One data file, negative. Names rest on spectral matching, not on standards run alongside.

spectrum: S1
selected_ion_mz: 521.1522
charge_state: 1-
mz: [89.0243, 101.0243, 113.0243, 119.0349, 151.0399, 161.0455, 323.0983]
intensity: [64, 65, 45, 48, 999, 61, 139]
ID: Composition C21H29O15-; not identified further. Eluted at 36 s. Collision energy 30.
Peak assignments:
- m/z 89.0243 C3H5O3-
- m/z 101.0243 C4H5O3-
- m/z 113.0243 C5H5O3-
- m/z 119.0349 C4H7O4-
- m/z 151.0399 C8H7O3-
- m/z 161.0455 C6H9O5-
- m/z 323.0983 C12H19O10-

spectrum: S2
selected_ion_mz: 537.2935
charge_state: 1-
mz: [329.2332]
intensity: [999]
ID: Composition C25H45O12-; not identified further. Another ion of the same compound would help confirm this. Eluted at 44 s. Collision energy 30.
Peak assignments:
- m/z 329.2332 C18H33O5-

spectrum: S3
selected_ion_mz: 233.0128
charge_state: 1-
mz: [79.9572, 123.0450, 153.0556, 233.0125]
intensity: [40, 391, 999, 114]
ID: Composition C8H9O6S-; not identified further. Likely class: Organic sulfuric acids and derivatives. Eluted at 37 s. Collision energy 30.
Peak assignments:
- m/z 123.0450 C7H7O2-
- m/z 153.0556 C8H9O3-
- m/z 233.0125 C8H9O6S- (precursor)

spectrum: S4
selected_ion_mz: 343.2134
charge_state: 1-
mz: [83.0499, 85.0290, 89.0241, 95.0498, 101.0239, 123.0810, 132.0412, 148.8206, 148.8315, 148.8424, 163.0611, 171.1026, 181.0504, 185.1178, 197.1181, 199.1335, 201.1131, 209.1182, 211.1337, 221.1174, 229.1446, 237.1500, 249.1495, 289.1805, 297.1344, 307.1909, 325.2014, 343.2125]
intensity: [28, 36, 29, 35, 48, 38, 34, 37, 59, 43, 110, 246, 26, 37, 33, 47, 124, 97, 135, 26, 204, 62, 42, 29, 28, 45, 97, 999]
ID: Composition C18H31O6-; not identified further. Likely class: Fatty Acyls. Eluted at 44 s. Collision energy 30.
Peak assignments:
- m/z 83.0499 C5H7O-
- m/z 85.0290 C4H5O2-
- m/z 89.0241 C3H5O3-
- m/z 95.0498 C6H7O-
- m/z 101.0239 C4H5O3-
- m/z 123.0810 C8H11O-
- m/z 163.0611 C6H11O5-
- m/z 171.1026 C9H15O3-
- m/z 181.0504 C9H9O4-
- m/z 185.1178 C10H17O3-
- m/z 197.1181 C11H17O3-
- m/z 199.1335 C11H19O3-
- m/z 201.1131 C10H17O4-
- m/z 209.1182 C12H17O3-
- m/z 211.1337 C12H19O3-
- m/z 229.1446 C12H21O4-
- m/z 237.1500 C14H21O3-
- m/z 249.1495 C15H21O3-
- m/z 289.1805 C18H25O3-
- m/z 307.1909 C18H27O4-
- m/z 325.2014 C18H29O5-
- m/z 343.2125 C18H31O6- (precursor)

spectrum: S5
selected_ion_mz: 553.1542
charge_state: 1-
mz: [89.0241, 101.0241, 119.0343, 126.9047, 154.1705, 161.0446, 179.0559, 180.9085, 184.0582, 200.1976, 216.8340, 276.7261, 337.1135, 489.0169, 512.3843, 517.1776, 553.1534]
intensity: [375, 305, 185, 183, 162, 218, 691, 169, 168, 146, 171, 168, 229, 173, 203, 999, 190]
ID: Likely formula C19H34O16 ([M+Cl]-, ion C19H34ClO16-). Eluted at 34 s. Collision energy 30.
Peak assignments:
- m/z 89.0241 C3H5O3-
- m/z 101.0241 C4H5O3-
- m/z 119.0343 C4H7O4-
- m/z 161.0446 C6H9O5-
- m/z 179.0559 C6H11O6-
- m/z 337.1135 C13H21O10-
- m/z 517.1776 C19H33O16-
- m/z 553.1534 C19H34ClO16- (precursor)

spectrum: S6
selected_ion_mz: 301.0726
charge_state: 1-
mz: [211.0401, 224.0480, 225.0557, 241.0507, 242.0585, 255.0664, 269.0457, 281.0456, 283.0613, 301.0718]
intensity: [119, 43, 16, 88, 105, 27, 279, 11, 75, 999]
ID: Composition C16H13O6-; not identified further. Eluted at 45 s. Collision energy 30.
Peak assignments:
- m/z 211.0401 C13H7O3-
- m/z 224.0480 C14H8O3-•
- m/z 225.0557 C14H9O3-
- m/z 241.0507 C14H9O4-
- m/z 242.0585 C14H10O4-•
- m/z 255.0664 C15H11O4-
- m/z 269.0457 C15H9O5-
- m/z 283.0613 C16H11O5-
- m/z 301.0718 C16H13O6- (precursor)

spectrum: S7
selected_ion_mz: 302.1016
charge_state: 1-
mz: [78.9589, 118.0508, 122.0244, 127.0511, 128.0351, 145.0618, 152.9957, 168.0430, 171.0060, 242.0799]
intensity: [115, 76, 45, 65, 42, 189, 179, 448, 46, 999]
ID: [M+HCOO]- of Glycero-3-phosphocholine (C8H20NO6P); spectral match. C[N+](C)(C)CCOP(=O)([O-])OCC(O)CO Isomers are not excluded. Compound class: Glycerophospholipids. Eluted at 40 s. Collision energy 30.
Peak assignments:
- m/z 78.9589 O3P- metaphosphate
- m/z 152.9957 C3H6O5P- glycerophosphate minus water
- m/z 168.0430 C4H11NO4P-
- m/z 171.0060 C3H8O6P-
- m/z 242.0799 C7H17NO6P-

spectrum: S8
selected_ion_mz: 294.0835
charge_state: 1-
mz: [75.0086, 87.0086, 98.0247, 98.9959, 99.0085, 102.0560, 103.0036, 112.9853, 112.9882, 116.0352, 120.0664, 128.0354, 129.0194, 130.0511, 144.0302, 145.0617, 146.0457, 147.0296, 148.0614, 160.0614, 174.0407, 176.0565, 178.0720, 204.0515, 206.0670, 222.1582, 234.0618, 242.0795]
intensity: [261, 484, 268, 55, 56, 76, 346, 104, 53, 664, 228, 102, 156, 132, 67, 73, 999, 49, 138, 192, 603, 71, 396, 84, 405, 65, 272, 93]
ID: Best ion formula, uncertain: C10H16NO9-. Eluted at 36 s. Collision energy 30.
Peak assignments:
- m/z 75.0086 C2H3O3-
- m/z 87.0086 C3H3O3-
- m/z 98.0247 C4H4NO2-
- m/z 99.0085 C4H3O3-
- m/z 102.0560 C4H8NO2-
- m/z 103.0036 C3H3O4-
- m/z 112.9882 C4HO4-
- m/z 116.0352 C4H6NO3-
- m/z 120.0664 C4H10NO3-
- m/z 128.0354 C5H6NO3-
- m/z 129.0194 C5H5O4-
- m/z 130.0511 C5H8NO3-
- m/z 144.0302 C5H6NO4-
- m/z 146.0457 C5H8NO4-
- m/z 147.0296 C5H7O5-
- m/z 148.0614 C5H10NO4-
- m/z 160.0614 C6H10NO4-
- m/z 174.0407 C6H8NO5-
- m/z 176.0565 C6H10NO5-
- m/z 178.0720 C6H12NO5-
- m/z 204.0515 C7H10NO6-
- m/z 206.0670 C7H12NO6-
- m/z 234.0618 C8H12NO7-

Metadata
Source: Helicoverpa armigera
Mass spectrometer: Thermo Fusion Tribrid Orbitrap
Preparation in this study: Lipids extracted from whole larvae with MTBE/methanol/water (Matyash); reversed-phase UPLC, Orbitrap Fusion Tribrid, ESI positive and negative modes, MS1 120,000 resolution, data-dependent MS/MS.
Method: negative mode
Treatment: artificial diet with rCanPI-7 protease inhibitor
Time: early response (0.5-6 h)
Material: whole larvae
Medium: artificial diet
Dataset: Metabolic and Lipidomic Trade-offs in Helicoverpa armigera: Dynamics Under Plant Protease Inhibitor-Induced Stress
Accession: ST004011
